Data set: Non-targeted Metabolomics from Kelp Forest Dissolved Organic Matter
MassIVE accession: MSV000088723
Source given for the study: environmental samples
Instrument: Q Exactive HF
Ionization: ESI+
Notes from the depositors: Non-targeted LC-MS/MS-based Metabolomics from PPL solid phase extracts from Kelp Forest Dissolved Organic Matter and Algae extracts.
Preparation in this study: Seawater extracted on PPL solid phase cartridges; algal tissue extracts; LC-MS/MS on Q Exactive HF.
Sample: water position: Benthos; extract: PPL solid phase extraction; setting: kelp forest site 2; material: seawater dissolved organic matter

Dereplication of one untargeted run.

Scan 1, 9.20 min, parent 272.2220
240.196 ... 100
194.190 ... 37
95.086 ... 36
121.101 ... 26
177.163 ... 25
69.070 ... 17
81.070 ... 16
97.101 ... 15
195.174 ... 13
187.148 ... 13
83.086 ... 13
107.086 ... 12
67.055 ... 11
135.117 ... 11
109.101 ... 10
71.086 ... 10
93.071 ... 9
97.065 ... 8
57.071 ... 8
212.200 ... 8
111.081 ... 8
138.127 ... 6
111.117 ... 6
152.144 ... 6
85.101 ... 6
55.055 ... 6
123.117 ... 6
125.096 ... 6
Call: C15H30NO3+; most likely C15H29NO3 as [M+H]+. No structure assigned.
Assigned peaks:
  240.196 C14H26NO2+ (loss of CH4O)
  195.174 C13H23O+ (loss of C2H7NO2)
  194.190 C13H24N+ (loss of C2H6O3)
  187.148 C14H19+ (loss of CH11NO3)
  152.144 C10H18N+ (loss of C5H12O3)
  135.117 C10H15+ (loss of C5H15NO3)
  125.096 C8H13O+ (loss of C7H17NO2)
  123.117 C9H15+ (loss of C6H15NO3)
  121.101 C9H13+ (loss of C6H17NO3)
  111.117 C8H15+ (loss of C7H15NO3)
  111.081 C7H11O+ (loss of C8H19NO2)
  109.101 C8H13+ (loss of C7H17NO3)
  107.086 C8H11+ (loss of C7H19NO3)
  97.101 C7H13+ (loss of C8H17NO3)
  97.065 C6H9O+ (loss of C9H21NO2)
  95.086 C7H11+ (loss of C8H19NO3)
  93.071 C7H9+ (loss of C8H21NO3)
  85.101 C6H13+ (loss of C9H17NO3)
  83.086 C6H11+ (loss of C9H19NO3)
  81.070 C6H9+ (loss of C9H21NO3)
  71.086 C5H11+
  69.070 C5H9+
  67.055 C5H7+
  57.071 C4H9+
  55.055 C4H7+

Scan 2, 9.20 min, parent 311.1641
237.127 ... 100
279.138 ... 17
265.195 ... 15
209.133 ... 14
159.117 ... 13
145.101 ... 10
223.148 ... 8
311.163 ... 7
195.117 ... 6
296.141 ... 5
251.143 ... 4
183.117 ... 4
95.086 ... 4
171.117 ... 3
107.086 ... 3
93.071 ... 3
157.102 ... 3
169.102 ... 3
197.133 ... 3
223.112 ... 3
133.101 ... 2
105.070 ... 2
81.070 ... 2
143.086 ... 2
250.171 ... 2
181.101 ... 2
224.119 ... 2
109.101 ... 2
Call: The ion is C20H23O3+.
Assigned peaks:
  311.163 precursor
  279.138 C19H19O2+ (loss of CH4O)
  251.143 C18H19O+ (loss of C2H4O2)
  237.127 C17H17O+ (loss of C3H6O2)
  223.148 C17H19+ (loss of C3H4O3)
  209.133 C16H17+ (loss of C4H6O3)
  195.117 C15H15+ (loss of C5H8O3)
  159.117 C12H15+ (loss of C8H8O3)
  145.101 C11H13+ (loss of C9H10O3)

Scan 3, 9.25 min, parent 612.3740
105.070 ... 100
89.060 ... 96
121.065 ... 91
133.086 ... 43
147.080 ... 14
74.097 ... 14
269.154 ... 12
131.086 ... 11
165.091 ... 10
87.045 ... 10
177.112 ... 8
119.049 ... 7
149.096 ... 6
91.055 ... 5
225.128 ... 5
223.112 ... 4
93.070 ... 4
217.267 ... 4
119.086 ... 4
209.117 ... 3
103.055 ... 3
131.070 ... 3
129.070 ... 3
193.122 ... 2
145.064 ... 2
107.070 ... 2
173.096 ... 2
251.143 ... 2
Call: C32H54NO10+; most likely C32H50O10 as [M+NH4]+. No structure assigned.
Structure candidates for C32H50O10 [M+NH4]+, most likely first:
  CC(c1ccccc1)c1ccc(OCCOCCOCCOCCOCCOCCOCCOCCOCCO)cc1 (in silico), p=0.09
  OCCOCCOCCOCCOCCOCCOCCOCCOCCOc1ccccc1CCc1ccccc1 (in silico), p=0.03
  other, p=0.88
Assigned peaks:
  269.154 C18H21O2+
  225.128 C16H17O+
  223.112 C16H15O+
  177.112 C8H17O4+
  165.091 C10H13O2+
  149.096 C10H13O+
  147.080 C10H11O+
  133.086 C6H13O3+
  131.086 C10H11+
  121.065 C8H9O+
  119.049 C8H7O+
  105.070 C8H9+
  93.070 C7H9+
  91.055 C7H7+
  89.060 C4H9O2+
  87.045 C4H7O2+

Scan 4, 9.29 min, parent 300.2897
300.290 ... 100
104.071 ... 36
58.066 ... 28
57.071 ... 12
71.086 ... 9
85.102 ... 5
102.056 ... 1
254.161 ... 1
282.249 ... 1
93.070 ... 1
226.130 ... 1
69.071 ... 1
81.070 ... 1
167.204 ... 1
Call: The ion is C18H38NO2+.
Structure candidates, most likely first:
  laurcetium, CCCCCCCCCCCC[N+](C)(C)CC(=O)OCC as [M]+, p=0.06
  carboxymethyl-dimethyl-tetradecylazanium, CCCCCCCCCCCCCC[N+](C)(C)CC(=O)O as [M+H]+, p=0.04
  other, p=0.90
Assigned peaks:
  300.290 precursor
  104.071 C4H10NO2+ (loss of C14H28)
  85.102 C6H13+
  71.086 C5H11+
  58.066 C3H8N+
  57.071 C4H9+

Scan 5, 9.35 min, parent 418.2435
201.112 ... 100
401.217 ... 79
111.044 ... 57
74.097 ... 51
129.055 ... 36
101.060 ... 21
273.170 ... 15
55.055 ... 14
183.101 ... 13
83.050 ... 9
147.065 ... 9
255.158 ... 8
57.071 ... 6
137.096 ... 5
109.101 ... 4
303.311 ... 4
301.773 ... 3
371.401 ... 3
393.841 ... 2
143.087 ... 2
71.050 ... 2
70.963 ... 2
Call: The ion is C20H36NO8+.
Assigned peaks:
  401.217 C20H33O8+ (loss of NH3)
  273.170 C14H25O5+ (loss of C6H11NO3)
  201.112 C10H17O4+
  183.101 C10H15O3+
  147.065 C6H11O4+
  137.096 C9H13O+
  129.055 C6H9O3+
  111.044 C6H7O2+
  101.060 C5H9O2+
  83.050 C5H7O+
  57.071 C4H9+
  55.055 C4H7+

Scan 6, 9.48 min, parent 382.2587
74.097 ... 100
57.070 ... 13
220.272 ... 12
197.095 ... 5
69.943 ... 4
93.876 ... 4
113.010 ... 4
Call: The ion is C21H36NO5+.
Structure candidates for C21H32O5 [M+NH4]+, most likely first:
  CC(C)=CCC(O)C1(O)C(O)=C(C(=O)CC(C)C)C(=O)C1CC=C(C)C, p=0.16
  other, p=0.84
Assigned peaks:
  74.097 C4H12N+
  57.070 C4H9+

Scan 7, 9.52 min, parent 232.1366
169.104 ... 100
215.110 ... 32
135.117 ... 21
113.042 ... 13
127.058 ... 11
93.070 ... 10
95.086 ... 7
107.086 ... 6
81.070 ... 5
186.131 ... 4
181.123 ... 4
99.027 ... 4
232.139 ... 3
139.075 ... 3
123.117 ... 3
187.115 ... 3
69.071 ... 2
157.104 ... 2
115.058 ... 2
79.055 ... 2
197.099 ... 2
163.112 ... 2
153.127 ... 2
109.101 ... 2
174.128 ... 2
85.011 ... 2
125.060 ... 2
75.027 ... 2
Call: The ion is C11H22NO2S+. Likely class: Carboxylic acids and derivatives.
Assigned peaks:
  232.139 precursor
  215.110 C11H19O2S+ (loss of NH3)
  186.131 C10H20NS+ (loss of CH2O2)
  169.104 C10H17S+ (loss of CH5NO2)
  135.117 C10H15+ (loss of CH7NO2S)
  127.058 C7H11S+ (loss of C4H11NO2)
  113.042 C6H9S+ (loss of C5H13NO2)
  107.086 C8H11+ (loss of C3H11NO2S)
  95.086 C7H11+ (loss of C4H11NO2S)
  93.070 C7H9+ (loss of C4H13NO2S)
  81.070 C6H9+ (loss of C5H13NO2S)

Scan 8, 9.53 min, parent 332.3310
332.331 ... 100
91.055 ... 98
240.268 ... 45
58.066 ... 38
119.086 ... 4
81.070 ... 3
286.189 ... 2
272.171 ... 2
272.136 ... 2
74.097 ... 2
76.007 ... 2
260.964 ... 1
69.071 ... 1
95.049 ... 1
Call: Benzyl-dimethyl-tetradecylammonium, CCCCCCCCCCCCCC[N+](C)(C)Cc1ccccc1 or a close isomer (C23H42N, [M]+). Likely class: Benzene and substituted derivatives.
Structure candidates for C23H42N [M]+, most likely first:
  Benzyl-dimethyl-tetradecylammonium, CCCCCCCCCCCCCC[N+](C)(C)Cc1ccccc1, p=0.96
  other, p=0.04
Assigned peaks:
  332.331 precursor
  240.268 C16H34N+ (loss of C7H8)
  91.055 C7H7+
  58.066 C3H8N+

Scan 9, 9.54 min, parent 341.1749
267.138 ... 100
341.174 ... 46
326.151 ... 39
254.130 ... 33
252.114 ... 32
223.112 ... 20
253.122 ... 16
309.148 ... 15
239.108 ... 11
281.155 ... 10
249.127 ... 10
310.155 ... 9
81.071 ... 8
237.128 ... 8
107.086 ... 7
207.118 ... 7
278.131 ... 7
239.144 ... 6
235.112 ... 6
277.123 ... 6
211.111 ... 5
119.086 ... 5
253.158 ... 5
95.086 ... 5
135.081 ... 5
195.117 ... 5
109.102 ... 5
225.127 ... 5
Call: The ion is C21H25O4+.
Assigned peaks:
  341.174 precursor
  277.123 C19H17O2+ (loss of C2H8O2)
  267.138 C18H19O2+ (loss of C3H6O2)
  253.122 C17H17O2+ (loss of C4H8O2)
  252.114 C17H16O2+•
  249.127 C18H17O+ (loss of C3H8O3)
  239.144 C17H19O+ (loss of C4H6O3)
  239.108 C16H15O2+ (loss of C5H10O2)
  237.128 C17H17O+ (loss of C4H8O3)
  235.112 C17H15O+ (loss of C4H10O3)
  223.112 C16H15O+ (loss of C5H10O3)
  211.111 C15H15O+ (loss of C6H10O3)
  207.118 C16H15+ (loss of C5H10O4)
  195.117 C15H15+ (loss of C6H10O4)
  135.081 C9H11O+
  119.086 C9H11+
  109.102 C8H13+
  107.086 C8H11+
  95.086 C7H11+
  81.071 C6H9+

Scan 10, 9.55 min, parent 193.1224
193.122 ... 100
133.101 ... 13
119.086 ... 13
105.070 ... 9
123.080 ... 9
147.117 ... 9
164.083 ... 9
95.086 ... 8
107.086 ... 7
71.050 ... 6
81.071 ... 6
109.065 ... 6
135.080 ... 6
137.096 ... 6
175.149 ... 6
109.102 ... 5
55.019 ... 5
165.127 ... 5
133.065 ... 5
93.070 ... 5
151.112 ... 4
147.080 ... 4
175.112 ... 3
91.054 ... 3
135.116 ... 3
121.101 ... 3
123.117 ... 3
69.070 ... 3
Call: The ion is C12H17O2+.
Assigned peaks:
  193.122 precursor
  175.112 C12H15O+ (loss of H2O)
  165.127 C11H17O+ (loss of CO)
  164.083 C10H12O2+•
  151.112 C10H15O+ (loss of C2H2O)
  147.117 C11H15+ (loss of CH2O2)
  147.080 C10H11O+ (loss of C2H6O)
  137.096 C9H13O+ (loss of C3H4O)
  135.116 C10H15+ (loss of C2H2O2)
  135.080 C9H11O+ (loss of C3H6O)
  133.101 C10H13+ (loss of C2H4O2)
  133.065 C9H9O+ (loss of C3H8O)
  123.117 C9H15+ (loss of C3H2O2)
  123.080 C8H11O+ (loss of C4H6O)
  121.101 C9H13+ (loss of C3H4O2)
  119.086 C9H11+ (loss of C3H6O2)
  109.102 C8H13+ (loss of C4H4O2)
  109.065 C7H9O+ (loss of C5H8O)
  107.086 C8H11+ (loss of C4H6O2)
  105.070 C8H9+ (loss of C4H8O2)
  95.086 C7H11+ (loss of C5H6O2)
  93.070 C7H9+ (loss of C5H8O2)
  91.054 C7H7+ (loss of C5H10O2)
  81.071 C6H9+ (loss of C6H8O2)
  71.050 C4H7O+ (loss of C8H10O)
  69.070 C5H9+ (loss of C7H8O2)
  55.019 C3H3O+ (loss of C9H14O)

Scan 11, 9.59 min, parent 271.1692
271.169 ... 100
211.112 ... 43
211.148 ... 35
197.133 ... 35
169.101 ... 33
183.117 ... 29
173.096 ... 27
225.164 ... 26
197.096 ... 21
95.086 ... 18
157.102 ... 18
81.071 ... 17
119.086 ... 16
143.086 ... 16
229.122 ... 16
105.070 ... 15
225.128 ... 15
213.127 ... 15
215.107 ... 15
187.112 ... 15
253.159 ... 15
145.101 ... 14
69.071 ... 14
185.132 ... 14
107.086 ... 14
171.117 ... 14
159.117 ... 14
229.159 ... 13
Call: The ion is C18H23O2+.
Assigned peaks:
  271.169 precursor
  253.159 C18H21O+ (loss of H2O)
  229.159 C16H21O+ (loss of C2H2O)
  229.122 C15H17O2+ (loss of C3H6)
  225.164 C17H21+ (loss of CH2O2)
  225.128 C16H17O+ (loss of C2H6O)
  215.107 C14H15O2+ (loss of C4H8)
  213.127 C15H17O+ (loss of C3H6O)
  211.148 C16H19+ (loss of C2H4O2)
  211.112 C15H15O+ (loss of C3H8O)
  197.133 C15H17+ (loss of C3H6O2)
  197.096 C14H13O+ (loss of C4H10O)
  187.112 C13H15O+ (loss of C5H8O)
  185.132 C14H17+ (loss of C4H6O2)
  183.117 C14H15+ (loss of C4H8O2)
  173.096 C12H13O+ (loss of C6H10O)
  171.117 C13H15+ (loss of C5H8O2)
  169.101 C13H13+ (loss of C5H10O2)
  159.117 C12H15+ (loss of C6H8O2)
  157.102 C12H13+ (loss of C6H10O2)
  145.101 C11H13+ (loss of C7H10O2)
  143.086 C11H11+ (loss of C7H12O2)
  119.086 C9H11+ (loss of C9H12O2)
  107.086 C8H11+ (loss of C10H12O2)
  105.070 C8H9+ (loss of C10H14O2)
  95.086 C7H11+ (loss of C11H12O2)
  81.071 C6H9+ (loss of C12H14O2)
  69.071 C5H9+

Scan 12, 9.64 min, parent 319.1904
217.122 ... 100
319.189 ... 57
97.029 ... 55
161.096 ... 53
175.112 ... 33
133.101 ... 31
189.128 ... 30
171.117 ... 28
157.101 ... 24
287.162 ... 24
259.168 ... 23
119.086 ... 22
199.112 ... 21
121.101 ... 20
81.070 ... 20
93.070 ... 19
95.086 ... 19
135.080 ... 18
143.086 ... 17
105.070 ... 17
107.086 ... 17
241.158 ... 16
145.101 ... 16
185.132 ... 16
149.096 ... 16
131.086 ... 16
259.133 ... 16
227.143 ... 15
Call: The ion is C19H27O4+.
Assigned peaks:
  319.189 precursor
  259.133 C16H19O3+ (loss of C3H8O)
  241.158 C17H21O+ (loss of C2H6O3)
  217.122 C14H17O2+ (loss of C5H10O2)
  199.112 C14H15O+ (loss of C5H12O3)
  189.128 C13H17O+ (loss of C6H10O3)
  185.132 C14H17+ (loss of C5H10O4)
  175.112 C12H15O+ (loss of C7H12O3)
  171.117 C13H15+ (loss of C6H12O4)
  161.096 C11H13O+ (loss of C8H14O3)
  157.101 C12H13+ (loss of C7H14O4)
  149.096 C10H13O+ (loss of C9H14O3)
  145.101 C11H13+ (loss of C8H14O4)
  143.086 C11H11+ (loss of C8H16O4)
  135.080 C9H11O+ (loss of C10H16O3)
  133.101 C10H13+ (loss of C9H14O4)
  131.086 C10H11+ (loss of C9H16O4)
  121.101 C9H13+ (loss of C10H14O4)
  119.086 C9H11+
  107.086 C8H11+
  105.070 C8H9+
  97.029 C5H5O2+
  95.086 C7H11+
  93.070 C7H9+
  81.070 C6H9+
